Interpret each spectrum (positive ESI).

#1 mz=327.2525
(55.0550;171)(C4H7+) (57.0706;261)(C4H9+) (67.0549;404)(C5H7+) (69.0705;457)(C5H9+) (71.0861;171)(C5H11+) (81.0704;736)(C6H9+) (83.0860;468)(C6H11+) (93.0703;263)(C7H9+) (95.0859;855)(C7H11+) (97.1016;380)(C7H13+) (107.0858;214)(C8H11+) (109.1014;729)(C8H13+) (111.1171;192)(C8H15+) (121.1013;293)(C9H13+) (123.1169;307)(C9H15+) (125.0962;197)(C8H13O+) (133.1011;175)(C10H13+) (135.1168;324)(C10H15+) (217.1950;225)(C16H25+) (271.2265;378)(C16H31O3+ (C3H4O lost)) (277.2160;360)(C18H29O2+ (CH6O2 lost)) (327.2526;1000)(precursor)
-> Composition C19H35O4+; not identified further. (p = 0.99). It comes off at 489 s.

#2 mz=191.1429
(69.0705;63)(C5H9+) (85.0653;44)(C5H9O+) (93.0703;51)(C7H9+ (C6H10O lost)) (95.0859;33) (105.0702;114)(C8H9+ (C5H10O lost)) (107.0858;98)(C8H11+ (C5H8O lost)) (119.0857;38) (121.1013;94)(C9H13+ (C4H6O lost)) (131.0855;192)(C10H11+ (C3H8O lost)) (133.1011;1000)(C10H13+ (C3H6O lost)) (135.0804;116)(C9H11O+ (C4H8 lost)) (145.1011;62)(C11H13+ (C2H6O lost)) (147.1167;99)(C11H15+ (C2H4O lost)) (149.0960;114)(C10H13O+ (C3H6 lost)) (149.1324;300)(C11H17+ (C2H2O lost)) (158.1088;43) (163.1116;188)(C11H15O+ (C2H4 lost)) (173.1323;368)(C13H17+ (H2O lost)) (191.1428;452)(precursor)
-> Composition C13H19O+; not identified further. (p = 1.00). It comes off at 502 s.

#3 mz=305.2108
(81.0704;190)(C6H9+) (93.0703;158)(C7H9+) (95.0859;165)(C7H11+) (105.0702;139)(C8H9+) (107.0858;152)(C8H11+) (109.0651;243)(C7H9O+) (119.0857;202)(C9H11+) (121.1013;150)(C9H13+) (131.0856;206)(C10H11+) (133.1012;216)(C10H13+) (135.0804;189)(C9H11O+) (145.1011;189)(C11H13+) (147.0804;145)(C10H11O+) (149.0961;145)(C10H13O+) (161.0959;232)(C11H13O+) (191.1429;322)(C13H19O+) (219.1378;351)(C14H19O2+ (C5H10O lost)) (245.1896;158)(C17H25O+ (C2H4O2 lost)) (255.1741;130)(C18H23O+ (CH6O2 lost)) (273.1846;1000)(C18H25O2+ (CH4O lost)) (287.1637;178) (305.2102;556)(precursor)
-> Composition C19H29O3+; not identified further. (p = 1.00). It comes off at 507 s.

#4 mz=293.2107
(67.0549;241)(C5H7+) (69.0705;283)(C5H9+) (71.0861;330)(C5H11+) (81.0704;323)(C6H9+) (93.0703;308)(C7H9+) (95.0495;202)(C6H7O+) (95.0859;388)(C7H11+) (99.0808;364)(C6H11O+) (107.0858;275)(C8H11+) (109.1014;236)(C8H13+) (119.0856;220)(C9H11+) (121.1013;260)(C9H13+) (123.0806;220)(C8H11O+) (133.1012;259)(C10H13+) (151.1116;496)(C10H15O+) (159.1166;222)(C12H15+) (161.0959;267)(C11H13O+) (163.1116;403)(C11H15O+) (177.1273;428)(C12H17O+) (178.1224;208) (275.2002;856)(C18H27O2+ (H2O lost)) (293.2101;1000)(precursor)
-> Composition C18H29O3+; not identified further. (p = 1.00). It comes off at 500 s.

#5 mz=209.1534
(69.0705;132)(C5H9+) (71.0498;96)(C4H7O+) (85.0653;420)(C5H9O+) (93.0703;175)(C7H9+) (95.0859;201)(C7H11+) (99.0808;106)(C6H11O+) (107.0858;270)(C8H11+) (109.0650;229)(C7H9O+) (109.1014;469)(C8H13+) (121.1013;195)(C9H13+ (C4H8O2 lost)) (123.0805;117)(C8H11O+ (C5H10O lost)) (123.1169;96)(C9H15+ (C4H6O2 lost)) (131.0855;222)(C10H11+ (C3H10O2 lost)) (133.1011;1000)(C10H13+ (C3H8O2 lost)) (135.0803;106)(C9H11O+ (C4H10O lost)) (147.1167;107)(C11H15+ (C2H6O2 lost)) (149.0960;136)(C10H13O+ (C3H8O lost)) (149.1324;411)(C11H17+ (C2H4O2 lost)) (151.1116;862)(C10H15O+ (C3H6O lost)) (173.1323;668)(C13H17+ (2 H2O lost)) (191.1428;485)(C13H19O+ (H2O lost)) (209.1534;685)(precursor)
-> Composition C13H21O2+; not identified further. (p = 1.00). It comes off at 502 s.

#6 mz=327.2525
(57.0342;295)(C3H5O+) (67.0549;301)(C5H7+) (69.0705;387)(C5H9+) (71.0498;469)(C4H7O+) (81.0704;573)(C6H9+) (83.0860;323)(C6H11+) (95.0495;205)(C6H7O+) (95.0859;531)(C7H11+) (97.1016;380)(C7H13+) (99.0808;158)(C6H11O+) (107.0858;136)(C8H11+) (109.1014;466)(C8H13+) (111.1170;201)(C8H15+) (121.1013;223)(C9H13+) (123.1169;279)(C9H15+) (135.1168;185)(C10H15+) (137.1323;138)(C10H17+) (147.1167;148)(C11H15+) (217.1948;228)(C16H25+) (235.2053;180)(C16H27O+ (C3H8O3 lost)) (271.2263;566)(C16H31O3+ (C3H4O lost)) (327.2525;1000)(precursor)
-> Composition C19H35O4+; not identified further. (p = 1.00). It comes off at 495 s.

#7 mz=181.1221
(67.0549;21)(C5H7+) (79.0547;19)(C6H7+) (81.0704;47)(C6H9+) (83.0497;31) (93.0703;46)(C7H9+ (C4H8O2 lost)) (95.0859;70)(C7H11+ (C4H6O2 lost)) (97.0652;19)(C6H9O+ (C5H8O lost)) (107.0858;80)(C8H11+ (C3H6O2 lost)) (111.0442;20)(C6H7O2+ (C5H10 lost)) (111.0807;35) (116.9720;66) (119.0858;19)(C9H11+ (C2H6O2 lost)) (121.1013;125)(C9H13+ (C2H4O2 lost)) (123.0805;52)(C8H11O+ (C3H6O lost)) (125.0598;40)(C7H9O2+ (C4H8 lost)) (135.1168;174)(C10H15+ (CH2O2 lost)) (139.0752;30)(C8H11O2+ (C3H6 lost)) (139.9878;36) (145.1011;55)(C11H13+ (2 H2O lost)) (153.1273;23)(C10H17O+ (CO lost)) (163.1116;209)(C11H15O+ (H2O lost)) (181.1221;1000)(precursor)
-> Dihydroactinidiolide, C11H16O2, [M+H]+, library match (level 2). SMILES CC1(C)CCCC2(C)OC(=O)C=C12. It comes off at 490 s.

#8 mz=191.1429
(69.0705;70)(C5H9+) (71.0498;45)(C4H7O+) (85.0653;61)(C5H9O+) (91.0546;40)(C7H7+) (93.0704;62)(C7H9+ (C6H10O lost)) (95.0860;47)(C7H11+ (C6H8O lost)) (105.0702;144)(C8H9+ (C5H10O lost)) (107.0858;115)(C8H11+ (C5H8O lost)) (119.0856;52)(C9H11+ (C4H8O lost)) (121.1013;116)(C9H13+ (C4H6O lost)) (123.0804;47)(C8H11O+ (C5H8 lost)) (131.0855;265)(C10H11+ (C3H8O lost)) (133.1012;1000)(C10H13+ (C3H6O lost)) (135.0804;177)(C9H11O+ (C4H8 lost)) (145.1011;104)(C11H13+ (C2H6O lost)) (147.1167;120)(C11H15+ (C2H4O lost)) (149.0960;159)(C10H13O+ (C3H6 lost)) (149.1324;286)(C11H17+ (C2H2O lost)) (163.1115;123)(C11H15O+ (C2H4 lost)) (173.0957;37) (173.1323;373)(C13H17+ (H2O lost)) (191.1428;502)(precursor)
-> Composition C13H19O+; not identified further. (p = 1.00). It comes off at 508 s.

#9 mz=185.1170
(55.0186;48)(C3H3O+) (55.0550;519)(C4H7+) (67.0549;140)(C5H7+) (69.0341;86)(C4H5O+) (69.0705;94)(C5H9+) (79.0548;156)(C6H7+) (81.0704;133)(C6H9+) (83.0496;42)(C5H7O+) (83.0860;430)(C6H11+) (93.0703;91)(C7H9+ (C3H8O3 lost)) (97.1016;1000)(C7H13+ (C3H4O3 lost)) (107.0858;321)(C8H11+ (C2H6O3 lost)) (114.9565;142) (115.9643;99) (116.9721;153) (117.9799;361) (125.0962;541)(C8H13O+ (C2H4O2 lost)) (132.9668;118) (133.9746;40) (135.0804;90)(C9H11O+ (CH6O2 lost)) (139.9878;42) (161.9694;139)
-> Composition C10H17O3+; not identified further. (p = 1.00). It comes off at 499 s.
Candidates for C10H18O4 [M+H-H2O]+, with the chance of each: COC(=O)CCCCCCCC(=O)O (0.16); Sebacic acid, O=C(O)CCCCCCCCC(=O)O (0.04); something else (0.80)

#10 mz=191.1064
(67.0549;66)(C5H7+) (81.0704;63)(C6H9+) (91.0546;68)(C7H7+) (93.0703;105)(C7H9+ (C5H6O2 lost)) (105.0702;62)(C8H9+ (C4H6O2 lost)) (107.0495;53)(C7H7O+ (C5H8O lost)) (107.0858;143)(C8H11+ (C4H4O2 lost)) (117.0701;58)(C9H9+ (C3H6O2 lost)) (119.0857;97)(C9H11+ (C3H4O2 lost)) (121.1013;154)(C9H13+ (C3H2O2 lost)) (131.0855;214)(C10H11+ (C2H4O2 lost)) (133.1011;66)(C10H13+ (C2H2O2 lost)) (135.0804;119)(C9H11O+ (C3H4O lost)) (135.1168;124)(C10H15+ (C2O2 lost)) (145.1011;360)(C11H13+ (CH2O2 lost)) (147.1167;88)(C11H15+ (CO2 lost)) (149.0960;166)(C10H13O+ (C2H2O lost)) (155.0854;53)(C12H11+ (2 H2O lost)) (163.1116;731)(C11H15O+ (CO lost)) (173.0960;437)(C12H13O+ (H2O lost)) (173.1323;84) (191.1065;1000)(precursor)
-> Composition C12H15O2+; not identified further. (p = 1.00). It comes off at 487 s.

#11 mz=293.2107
(67.0549;244)(C5H7+) (79.0548;174)(C6H7+) (81.0704;372)(C6H9+) (93.0703;255)(C7H9+) (95.0495;245)(C6H7O+) (95.0859;259)(C7H11+) (105.0702;179)(C8H9+) (107.0858;344)(C8H11+) (109.0651;253)(C7H9O+) (109.1014;290)(C8H13+) (119.0856;241)(C9H11+) (121.1013;212)(C9H13+) (123.0805;238)(C8H11O+) (133.1012;259)(C10H13+) (137.0960;344)(C9H13O+) (147.1167;224)(C11H15+) (149.0960;395)(C10H13O+) (151.1116;261)(C10H15O+) (163.1115;188)(C11H15O+) (183.1015;233)(C10H15O3+) (275.2003;1000)(C18H27O2+ (H2O lost)) (293.2107;892)(precursor)
-> Composition C18H29O3+; not identified further. (p = 1.00). It comes off at 490 s.

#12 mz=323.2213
(81.0704;259)(C6H9+) (93.0703;46)(C7H9+) (95.0859;55)(C7H11+) (107.0858;47)(C8H11+) (109.0651;271)(C7H9O+) (119.0856;194)(C9H11+) (121.1013;59)(C9H13+) (131.0855;48)(C10H11+) (133.1011;105)(C10H13+) (145.1010;43)(C11H13+) (161.0959;160)(C11H13O+) (173.1323;71)(C13H17+) (183.1167;50) (219.1378;46)(C14H19O2+) (245.1897;153)(C17H25O+ (C2H6O3 lost)) (255.1741;82)(C18H23O+ (CH8O3 lost)) (263.2001;73)(C17H27O2+ (C2H4O2 lost)) (273.1845;1000)(C18H25O2+ (CH6O2 lost)) (291.1948;261) (305.1740;52) (305.2106;99) (323.2203;142)(precursor)
-> Composition C19H31O4+; not identified further. (p = 0.99). It comes off at 489 s.

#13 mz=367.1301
(59.0499;204)(C3H7O+) (153.0697;35) (251.0464;1000)(C12H12O4P+)
-> Likely formula C18H23O6P ([M+H]+, ion C18H24O6P+). Likely class: Organic phosphoric acids and derivatives. (p = 0.98). It comes off at 487 s.

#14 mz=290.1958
(67.0549;50)(C5H7+) (81.0704;33) (109.1015;73)(C8H13+) (111.0443;178)(C6H7O2+) (121.1012;42)(C9H13+) (135.1167;38) (138.0547;33) (145.1011;34) (147.1167;43)(C11H15+) (153.1273;119)(C10H17O+) (163.1115;243)(C11H15O+) (173.0960;41)(C12H13O+) (181.1221;308)(C11H17O2+) (191.1064;336)(C12H15O2+ (C2H13NO3 lost)) (209.1171;218)(C12H17O3+ (C2H11NO2 lost)) (227.1275;1000)(C12H19O4+ (C2H9NO lost)) (241.1431;500)(C13H21O4+ (CH7NO lost)) (258.1483;31) (272.2369;145)
-> Likely formula C14H24O5 ([M+NH4]+, ion C14H28NO5+). (p = 0.99). It comes off at 491 s.

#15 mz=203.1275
(55.0550;137)(C4H7+) (67.0548;62)(C5H7+) (69.0341;46)(C4H5O+) (79.0548;59)(C6H7+) (81.0705;44)(C6H9+) (83.0860;182)(C6H11+) (93.0703;78)(C7H9+) (97.1016;672)(C7H13+) (107.0858;225)(C8H11+ (C2H8O4 lost)) (125.0962;1000)(C8H13O+ (C2H6O3 lost)) (135.0804;171)(C9H11O+ (CH8O3 lost)) (153.0909;165)(C9H13O2+ (CH6O2 lost)) (157.1010;35) (157.1221;86)(C9H17O2+ (CH2O2 lost)) (171.1014;43)(C9H15O3+ (CH4O lost)) (185.0959;31) (189.1116;46)(C9H17O4+ (CH2 lost)) (203.1276;447)(precursor)
-> Composition C10H19O4+; not identified further. May be an in-source fragment. (p = 1.00). It comes off at 499 s.

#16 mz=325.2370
(67.0549;523)(C5H7+) (69.0705;385)(C5H9+) (81.0704;724)(C6H9+) (83.0861;425)(C6H11+) (93.0703;537)(C7H9+) (95.0859;848)(C7H11+) (99.0808;464)(C6H11O+) (107.0858;551)(C8H11+) (109.1014;698)(C8H13+) (111.0807;505)(C7H11O+) (119.0856;522)(C9H11+) (121.1013;580)(C9H13+) (123.0806;385)(C8H11O+) (125.0962;507)(C8H13O+) (133.1012;433)(C10H13+) (147.1166;411)(C11H15+) (151.1117;375)(C10H15O+) (275.2002;1000)(C18H27O2+ (CH6O2 lost)) (289.2159;490)(C19H29O2+ (2 H2O lost)) (293.2108;391)(C18H29O3+ (CH4O lost)) (294.2787;639) (325.2368;804)(precursor)
-> Likely formula C19H32O4 ([M+H]+, ion C19H33O4+). (p = 0.93). It comes off at 505 s.

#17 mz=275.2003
(67.0549;79)(C5H7+) (81.0704;92)(C6H9+) (91.0547;84)(C7H7+) (93.0703;112)(C7H9+) (95.0859;100)(C7H11+) (105.0702;134)(C8H9+) (107.0857;112)(C8H11+) (109.1014;74)(C8H13+) (119.0857;140)(C9H11+) (121.1012;92)(C9H13+) (131.0855;87)(C10H11+) (133.1011;180)(C10H13+) (135.0804;84)(C9H11O+) (145.1011;103)(C11H13+) (147.1167;180)(C11H15+) (149.0960;104)(C10H13O+) (157.1010;76)(C12H13+) (159.1167;115)(C12H15+) (173.1323;117)(C13H17+) (239.1793;67)(C18H23+ (2 H2O lost)) (257.1897;148)(C18H25O+ (H2O lost)) (275.2001;1000)(precursor)
-> Composition C18H27O2+; not identified further. Likely class: Fatty Acyls. (p = 1.00) Possibly an in-source product of scan 11. It comes off at 493 s.

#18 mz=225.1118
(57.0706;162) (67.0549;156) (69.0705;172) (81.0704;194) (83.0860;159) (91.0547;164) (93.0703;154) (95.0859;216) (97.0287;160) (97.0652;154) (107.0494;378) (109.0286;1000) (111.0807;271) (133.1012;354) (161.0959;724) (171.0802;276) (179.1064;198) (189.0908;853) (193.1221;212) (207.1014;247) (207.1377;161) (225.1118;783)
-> Not annotated. It comes off at 498 s.

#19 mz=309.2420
(67.0548;612)(C5H7+) (69.0705;451)(C5H9+) (79.0547;374)(C6H7+) (81.0704;845)(C6H9+) (93.0703;578)(C7H9+) (95.0859;776)(C7H11+) (97.1016;348)(C7H13+) (99.0807;461)(C6H11O+) (107.0857;634)(C8H11+) (109.1014;568)(C8H13+) (121.1012;533)(C9H13+) (123.0805;423)(C8H11O+) (125.0961;435)(C8H13O+) (133.1010;343)(C10H13+) (135.1167;400)(C10H15+) (147.1167;342)(C11H15+) (151.1115;329)(C10H15O+) (165.0907;391)(C10H13O2+) (273.1844;497) (277.2157;1000)(C18H29O2+ (CH4O lost)) (291.1950;976) (309.2415;744)(precursor)
-> Composition C19H33O3+; not identified further. Likely class: Fatty Acyls. (p = 1.00). It comes off at 493 s.

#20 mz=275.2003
(81.0704;105)(C6H9+) (91.0547;80)(C7H7+) (93.0703;86)(C7H9+) (95.0860;93)(C7H11+) (105.0702;138)(C8H9+) (107.0858;104)(C8H11+) (109.1014;84)(C8H13+) (119.0857;165)(C9H11+) (121.1013;109)(C9H13+) (131.0855;76)(C10H11+) (133.1012;187)(C10H13+) (135.0804;76)(C9H11O+) (145.1011;125)(C11H13+) (147.1168;130)(C11H15+) (149.0960;79)(C10H13O+) (159.1167;174)(C12H15+) (173.1323;109)(C13H17+) (191.1429;127)(C13H19O+ (C5H8O lost)) (201.1272;94)(C14H17O+ (C4H10O lost)) (215.1429;74)(C15H19O+ (C3H8O lost)) (257.1896;142)(C18H25O+ (H2O lost)) (275.2003;1000)(precursor)
-> Composition C18H27O2+; not identified further. Likely class: Fatty Acyls. (p = 1.00). It comes off at 512 s.

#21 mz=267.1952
(67.0549;113)(C5H7+) (69.0705;87)(C5H9+) (71.0861;238)(C5H11+) (81.0704;135)(C6H9+) (83.0861;86)(C6H11+) (93.0703;114)(C7H9+) (95.0495;76)(C6H7O+) (95.0859;143)(C7H11+) (99.0808;216)(C6H11O+) (107.0858;99)(C8H11+) (109.0651;71)(C7H9O+) (109.1014;130)(C8H13+) (111.0807;73)(C7H11O+) (119.0857;106)(C9H11+) (121.1013;77)(C9H13+) (133.1012;126)(C10H13+) (137.0961;117)(C9H13O+) (147.1167;77)(C11H15+) (151.1116;560)(C10H15O+) (224.1192;78) (249.1847;427)(C16H25O2+ (H2O lost)) (267.1951;1000)(precursor)
-> Composition C16H27O3+; not identified further. (p = 1.00). It comes off at 509 s.

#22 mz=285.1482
(69.0705;68)(C5H9+) (81.0704;74)(C6H9+) (93.0703;78)(C7H9+) (95.0859;141)(C7H11+) (107.0858;111)(C8H11+) (109.0650;575)(C7H9O+) (116.9720;61) (119.0857;61)(C9H11+) (135.0804;297)(C9H11O+) (159.1165;82)(C12H15+) (193.1224;60)(C12H17O2+ (C6H4O lost)) (197.1324;151)(C15H17+ (C3H4O3 lost)) (224.1192;77) (225.1271;542)(C16H17O+ (C2H4O2 lost)) (227.2563;63) (233.8997;137) (238.8785;70) (249.1847;86) (261.8945;199) (267.1376;1000)(C18H19O2+ (H2O lost)) (267.1952;134) (285.1478;361)(precursor)
-> Composition C18H21O3+; not identified further. (p = 0.98). It comes off at 506 s.

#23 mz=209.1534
(69.0705;156)(C5H9+) (81.0704;140)(C6H9+) (85.0653;349)(C5H9O+) (93.0703;210)(C7H9+) (95.0860;203)(C7H11+) (99.0808;116)(C6H11O+) (107.0858;318)(C8H11+) (109.0650;256)(C7H9O+) (109.1014;540)(C8H13+) (117.9597;238) (121.1013;185)(C9H13+ (C4H8O2 lost)) (123.1169;192)(C9H15+ (C4H6O2 lost)) (131.0855;226)(C10H11+ (C3H10O2 lost)) (133.1011;1000)(C10H13+ (C3H8O2 lost)) (149.0961;150)(C10H13O+ (C3H8O lost)) (149.1324;384)(C11H17+ (C2H4O2 lost)) (151.1116;744)(C10H15O+ (C3H6O lost)) (163.1479;116)(C12H19+ (CH2O2 lost)) (173.1323;649)(C13H17+ (2 H2O lost)) (191.1428;463)(C13H19O+ (H2O lost)) (203.9381;208) (209.1534;832)(precursor)
-> Composition C13H21O2+; not identified further. (p = 1.00). It comes off at 508 s.

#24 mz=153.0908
(55.0186;80)(C3H3O+ (C6H10O lost)) (55.0550;147)(C4H7+ (C5H6O2 lost)) (67.0549;123)(C5H7+ (C4H6O2 lost)) (69.0705;52)(C5H9+ (C4H4O2 lost)) (70.9585;45) (79.0548;583)(C6H7+ (C3H6O2 lost)) (81.0704;200)(C6H9+ (C3H4O2 lost)) (83.0860;44)(C6H11+ (C3H2O2 lost)) (89.0024;196) (91.0546;62)(C7H7+ (C2H6O2 lost)) (93.0703;277)(C7H9+ (C2H4O2 lost)) (97.1016;117)(C7H13+ (C2O2 lost)) (98.0076;118) (107.0858;816)(C8H11+ (CH2O2 lost)) (109.0650;81)(C7H9O+ (C2H4O lost)) (111.0807;429)(C7H11O+ (C2H2O lost)) (111.9685;45) (112.0181;67) (117.0700;83)(C9H9+ (2 H2O lost)) (125.0961;1000)(C8H13O+ (CO lost)) (135.0804;407)(C9H11O+ (H2O lost)) (153.0909;585)(precursor)
-> Composition C9H13O2+; not identified further. May be an in-source fragment. (p = 1.00). It comes off at 495 s.

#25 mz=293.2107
(67.0549;209)(C5H7+) (69.0705;220)(C5H9+) (81.0704;395)(C6H9+) (93.0703;289)(C7H9+) (95.0496;200)(C6H7O+) (95.0859;394)(C7H11+) (105.0702;206)(C8H9+) (107.0858;339)(C8H11+) (109.1014;709)(C8H13+) (119.0857;251)(C9H11+) (121.1013;302)(C9H13+) (123.0806;238)(C8H11O+) (133.1012;223)(C10H13+) (135.1168;178)(C10H15+) (137.0961;196)(C9H13O+) (147.1167;224)(C11H15+) (149.0960;189)(C10H13O+) (151.1117;199)(C10H15O+) (159.1167;252)(C12H15+) (257.1898;240)(C18H25O+ (2 H2O lost)) (275.2001;798)(C18H27O2+ (H2O lost)) (293.2100;1000)(precursor)
-> Composition C18H29O3+; not identified further. Likely class: Fatty Acyls. (p = 1.00). It comes off at 511 s.

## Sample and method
Source given for the study: environmental samples
Mass spectrometer: QExactive+
Study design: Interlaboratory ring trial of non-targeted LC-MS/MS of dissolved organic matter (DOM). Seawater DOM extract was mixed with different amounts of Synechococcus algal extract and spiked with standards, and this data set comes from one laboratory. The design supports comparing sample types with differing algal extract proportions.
This injection: material: seawater DOM extract (SPE PPL) mixed with algal extract; treatment: algal extract only
Study: DOM LCMS Interlab Ring Trial - Lab 9
Repository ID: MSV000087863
